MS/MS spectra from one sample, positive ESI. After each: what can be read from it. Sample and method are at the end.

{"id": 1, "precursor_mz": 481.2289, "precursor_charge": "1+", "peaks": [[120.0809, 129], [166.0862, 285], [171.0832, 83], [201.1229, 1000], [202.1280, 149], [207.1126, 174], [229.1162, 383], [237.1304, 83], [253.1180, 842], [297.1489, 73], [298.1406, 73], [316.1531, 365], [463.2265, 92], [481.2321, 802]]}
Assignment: Likely formula C22H32N4O8 ([M+H]+, ion C22H33N4O8+). Eluted at 3.1 min.
Fragment ions: 120.0809 C8H10N+ | 166.0862 C9H12NO2+ | 201.1229 C9H17N2O3+ | 207.1126 C11H15N2O2+ | 253.1180 C12H17N2O4+ | 297.1489 C19H21O3+ (loss of C3H12N4O5) | 298.1406 C13H20N3O5+ (loss of C9H13NO3) | 316.1531 C18H22NO4+ (loss of C4H11N3O4) | 481.2321 C22H33N4O8+ precursor
Ranked candidates for C22H32N4O8 [M+H]+: 8% CC(C)CC(NC(=O)C(N)CC(=O)O)C(=O)NC(CO)C(=O)NC(Cc1ccccc1)C(=O)O (in silico) | 6% CCC(C)C(NC(=O)C(N)CC(=O)O)C(=O)NC(CO)C(=O)NC(Cc1ccccc1)C(=O)O (in silico) | 86% none of these

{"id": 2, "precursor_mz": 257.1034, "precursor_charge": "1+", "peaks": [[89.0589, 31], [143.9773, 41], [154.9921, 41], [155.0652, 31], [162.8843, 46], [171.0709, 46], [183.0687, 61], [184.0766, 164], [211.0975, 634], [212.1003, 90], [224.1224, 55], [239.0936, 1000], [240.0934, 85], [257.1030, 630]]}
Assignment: Likely formula C13H12N4O2 ([M+H]+, ion C13H13N4O2+). Eluted at 3.1 min.
Fragment ions: 184.0766 C12H10NO+ (loss of CH3N3O) | 211.0975 C12H11N4+ (loss of CH2O2) | 239.0936 C13H11N4O+ (loss of H2O) | 257.1030 C13H13N4O2+ precursor

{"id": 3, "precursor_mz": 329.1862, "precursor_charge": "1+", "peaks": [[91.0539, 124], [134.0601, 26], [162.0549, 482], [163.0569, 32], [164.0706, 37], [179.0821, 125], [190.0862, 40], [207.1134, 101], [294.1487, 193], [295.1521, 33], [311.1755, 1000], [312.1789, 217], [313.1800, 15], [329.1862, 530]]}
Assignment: [M+H]+ of labetalol (C19H24N2O3); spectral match. CC(CCc1ccccc1)NCC(O)c1ccc(O)c(C(N)=O)c1. Eluted at 3.3 min.
Fragment ions: 91.0539 C7H7+ benzyl/tropylium | 134.0601 C8H8NO+ (loss of C11H17NO2) | 162.0549 C9H8NO2+ (loss of C10H17NO) | 164.0706 C9H10NO2+ (loss of C10H15NO) | 179.0821 C9H11N2O2+ (loss of C10H14O) | 190.0862 C11H12NO2+ (loss of C8H13NO) | 207.1134 C11H15N2O2+ (loss of C8H10O) | 294.1487 C19H20NO2+ (loss of H2O + NH3) | 311.1755 C19H23N2O2+ (loss of H2O) | 329.1862 C19H25N2O3+ precursor

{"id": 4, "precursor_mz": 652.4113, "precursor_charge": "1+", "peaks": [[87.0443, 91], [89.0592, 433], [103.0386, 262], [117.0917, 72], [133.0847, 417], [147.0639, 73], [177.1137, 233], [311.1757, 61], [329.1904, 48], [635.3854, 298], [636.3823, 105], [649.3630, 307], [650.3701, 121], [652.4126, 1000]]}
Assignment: Composition C28H62NO15+; not identified further. Likely class: Organooxygen compounds. Eluted at 3.3 min.
Fragment ions: 87.0443 C4H7O2+ | 89.0592 C4H9O2+ | 103.0386 C4H7O3+ | 117.0917 C6H13O2+ | 177.1137 C11H15NO+• | 329.1904 C24H25O+ | 635.3854 C28H59O15+ (loss of NH3) | 636.3823 C27H58NO15+ (loss of CH4) | 652.4126 C28H62NO15+ precursor

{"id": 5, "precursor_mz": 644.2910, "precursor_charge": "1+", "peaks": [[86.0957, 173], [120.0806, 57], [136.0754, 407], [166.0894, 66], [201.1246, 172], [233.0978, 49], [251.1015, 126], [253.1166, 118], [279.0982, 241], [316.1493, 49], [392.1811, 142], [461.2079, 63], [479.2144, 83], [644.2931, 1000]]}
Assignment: Likely formula C31H41N5O10 ([M+H]+, ion C31H42N5O10+). Eluted at 3.3 min.
Fragment ions: 86.0957 C5H12N+ | 120.0806 C8H10N+ | 136.0754 C8H10NO+ | 201.1246 C9H17N2O3+ | 251.1015 C12H15N2O4+ | 279.0982 C13H15N2O5+ | 316.1493 C13H22N3O6+ | 392.1811 C19H26N3O6+ | 461.2079 C27H29N2O5+ (loss of C4H13N3O5) | 644.2931 C31H42N5O10+ precursor
Ranked candidates for C31H41N5O10 [M+H]+: 18% CC(C)CC(NC(=O)C(CC(=O)O)NC(=O)C(N)Cc1ccc(O)cc1)C(=O)NC(CO)C(=O)NC(Cc1ccccc1)C(=O)O (in silico) | 82% none of these

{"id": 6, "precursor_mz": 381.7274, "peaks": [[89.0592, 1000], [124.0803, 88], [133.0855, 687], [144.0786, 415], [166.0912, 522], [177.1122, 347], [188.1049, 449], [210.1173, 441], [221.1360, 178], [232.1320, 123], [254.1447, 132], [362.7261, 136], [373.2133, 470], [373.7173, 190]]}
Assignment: Unassigned. Eluted at 3.3 min.

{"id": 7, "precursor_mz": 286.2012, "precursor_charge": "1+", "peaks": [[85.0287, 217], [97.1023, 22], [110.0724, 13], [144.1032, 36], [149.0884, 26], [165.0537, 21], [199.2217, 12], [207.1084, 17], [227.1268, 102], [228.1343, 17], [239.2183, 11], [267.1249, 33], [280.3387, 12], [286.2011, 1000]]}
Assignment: CAR 8:1, C15H27NO4, [M+H]+; acylcarnitine by its class-specific fragments. Eluted at 3.6 min.
Fragment ions: 85.0287 C4H5O2+ | 227.1268 C12H19O4+ (loss of C3H9N) | 286.2011 C15H28NO4+ precursor

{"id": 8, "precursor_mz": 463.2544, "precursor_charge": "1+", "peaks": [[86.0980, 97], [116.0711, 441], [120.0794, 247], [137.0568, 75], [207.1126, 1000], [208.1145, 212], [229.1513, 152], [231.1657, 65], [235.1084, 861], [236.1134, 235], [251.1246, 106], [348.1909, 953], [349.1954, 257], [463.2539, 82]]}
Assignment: Likely formula C23H34N4O6 ([M+H]+, ion C23H35N4O6+). Likely class: Polypeptides. Eluted at 3.6 min.
Fragment ions: 116.0711 C5H10NO2+ | 207.1126 C11H15N2O2+ | 235.1084 C12H15N2O3+ | 251.1246 C9H19N2O6+ | 348.1909 C18H26N3O4+ (loss of C5H9NO2) | 463.2539 C23H35N4O6+ precursor
Ranked candidates for C23H34N4O6 [M+H]+: 7% CCC(C)C(NC(=O)C(Cc1ccccc1)NC(=O)C(N)CO)C(=O)N1CCCC1C(=O)O (in silico) | 7% CC(C)CC(NC(=O)C(Cc1ccccc1)NC(=O)C(N)CO)C(=O)N1CCCC1C(=O)O (in silico) | 86% none of these

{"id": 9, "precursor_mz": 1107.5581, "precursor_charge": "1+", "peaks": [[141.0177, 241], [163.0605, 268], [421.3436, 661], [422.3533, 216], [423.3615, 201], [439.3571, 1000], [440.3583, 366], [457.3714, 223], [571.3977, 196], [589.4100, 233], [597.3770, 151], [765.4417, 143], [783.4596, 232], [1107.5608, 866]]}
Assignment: Level 3: C53H86O24 | [M+H]+ | O1C(CO)C(O)C(O)C(O)C1OC1C(OC2CCC3(C)C(CCC4(C)C3CC=C3C5CC(C)(C)C(O)C(OC6OCC(O)C(OC7OC(CO)C(O)C(O)C7O)C6O)C5(C)CCC34C)C2(C)CO)OC(C(=O)O)C(O)C1O or isomer. Eluted at 3.7 min.
Fragment ions: 141.0177 C6H5O4+ | 163.0605 C6H11O5+ | 421.3436 C30H45O+ | 422.3533 C30H46O+• | 423.3615 C30H47O+ | 439.3571 C30H47O2+ | 1107.5608 C53H87O24+ precursor

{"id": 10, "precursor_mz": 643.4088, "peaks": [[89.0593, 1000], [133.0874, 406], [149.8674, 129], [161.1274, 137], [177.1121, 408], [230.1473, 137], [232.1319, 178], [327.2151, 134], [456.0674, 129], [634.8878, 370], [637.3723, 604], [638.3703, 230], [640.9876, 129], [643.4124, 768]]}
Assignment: No confident match or formula. Eluted at 3.8 min.

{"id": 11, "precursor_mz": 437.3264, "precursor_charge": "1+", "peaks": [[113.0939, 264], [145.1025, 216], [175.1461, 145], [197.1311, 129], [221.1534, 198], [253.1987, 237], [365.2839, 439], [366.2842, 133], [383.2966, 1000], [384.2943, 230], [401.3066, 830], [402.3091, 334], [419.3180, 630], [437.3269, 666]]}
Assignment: Composition C26H45O5+; not identified further. Eluted at 4.4 min.
Fragment ions: 221.1534 C14H21O2+ | 365.2839 C26H37O+ (loss of H8O4) | 383.2966 C26H39O2+ (loss of 3 H2O) | 401.3066 C26H41O3+ (loss of 2 H2O) | 419.3180 C26H43O4+ (loss of H2O) | 437.3269 C26H45O5+ precursor

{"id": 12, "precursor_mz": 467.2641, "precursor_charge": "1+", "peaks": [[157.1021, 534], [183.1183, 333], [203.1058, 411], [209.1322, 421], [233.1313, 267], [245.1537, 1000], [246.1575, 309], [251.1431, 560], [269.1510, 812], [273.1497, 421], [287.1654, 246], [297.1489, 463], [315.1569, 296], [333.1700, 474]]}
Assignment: Likely formula C25H38O8 ([M+H]+, ion C25H39O8+). Eluted at 4.5 min.
Fragment ions: 157.1021 C12H13+ | 203.1058 C13H15O2+ | 209.1322 C16H17+ | 233.1313 C18H17+ | 245.1537 C16H21O2+ | 251.1431 C18H19O+ | 273.1497 C17H21O3+ (loss of C8H18O5) | 287.1654 C18H23O3+ (loss of C7H16O5) | 333.1700 C19H25O5+ (loss of C6H14O3)

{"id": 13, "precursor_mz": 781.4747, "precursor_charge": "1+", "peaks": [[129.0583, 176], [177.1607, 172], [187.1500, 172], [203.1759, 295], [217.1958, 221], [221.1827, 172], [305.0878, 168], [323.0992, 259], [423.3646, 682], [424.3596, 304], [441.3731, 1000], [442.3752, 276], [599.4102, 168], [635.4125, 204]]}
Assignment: Composition C42H69O13+; not identified further. Eluted at 4.8 min.
Fragment ions: 217.1958 C16H25+ | 305.0878 C12H17O9+ | 323.0992 C12H19O10+ | 423.3646 C30H47O+ | 441.3731 C30H49O2+ | 599.4102 C40H55O4+ (loss of C2H14O9) | 635.4125 C36H59O9+ (loss of C6H10O4)

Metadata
Species: Homo sapiens
MS platform: maXis
Study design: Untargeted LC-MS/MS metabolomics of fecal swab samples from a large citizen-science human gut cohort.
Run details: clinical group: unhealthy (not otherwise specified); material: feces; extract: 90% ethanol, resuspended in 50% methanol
Title: AmericanGut3K dataset
Accession: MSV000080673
